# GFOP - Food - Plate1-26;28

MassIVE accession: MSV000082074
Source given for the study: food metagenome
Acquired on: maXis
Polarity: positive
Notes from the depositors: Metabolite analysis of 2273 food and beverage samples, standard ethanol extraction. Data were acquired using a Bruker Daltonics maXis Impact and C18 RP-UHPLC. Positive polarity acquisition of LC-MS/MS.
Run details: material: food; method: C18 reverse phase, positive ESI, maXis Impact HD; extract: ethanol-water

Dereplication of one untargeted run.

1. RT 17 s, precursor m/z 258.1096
86.0970 (180, C5H12N+), 98.9842 (105, H4O4P+), 104.1070 (600, C5H14NO+), 105.1138 (33), 110.0714 (34), 124.9995 (999, C2H6O4P+), 132.0774 (116), 134.0467 (57), 137.0448 (159), 143.0095 (53, C2H8O5P+), 152.0375 (33), 163.9686 (55), 166.0208 (34), 166.0620 (95, C5H13NO3P+ (C3H8O3 lost)), 168.0321 (31), 181.9801 (69), 184.0719 (799), 185.0757 (62), 199.9889 (76), 200.1111 (66), 222.0436 (55), 258.1111 (53, precursor)
ID: Composition C8H21NO6P+; not identified further. Likely class: Glycerophospholipids.

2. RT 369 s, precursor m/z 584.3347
86.0979 (35), 104.1066 (225, C5H14NO+), 105.1112 (32), 124.9984 (37), 184.0293 (27), 184.0727 (999), 185.0757 (52), 258.1096 (40, C8H21NO6P+), 548.3121 (38), 549.3190 (21), 566.3239 (390, C30H49NO7P+ (H2O lost)), 567.3250 (139), 568.3292 (27)
ID: C30H51NO8P+; most likely C30H50NO8P as [M+H]+. No structure assigned. Likely class: Glycerophospholipids.

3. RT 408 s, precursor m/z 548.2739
120.9654 (53), 145.9961 (33), 176.9899 (51), 184.0730 (53), 195.0008 (85), 367.1957 (145), 368.2039 (27), 385.2732 (133, C25H37O3+), 407.2563 (62), 408.2545 (31), 425.2652 (81), 426.2697 (30), 487.2234 (148, C25H37NaO6P+ (C2H7NO lost)), 488.2240 (43), 503.1860 (339), 504.1902 (118), 505.2335 (999, C25H39NaO7P+ (C2H5N lost)), 506.2366 (268), 507.2368 (40), 521.1959 (164), 522.1996 (65), 548.2740 (138, precursor)
ID: Composition C27H44NNaO7P+; not identified further. Likely class: Glycerophospholipids.
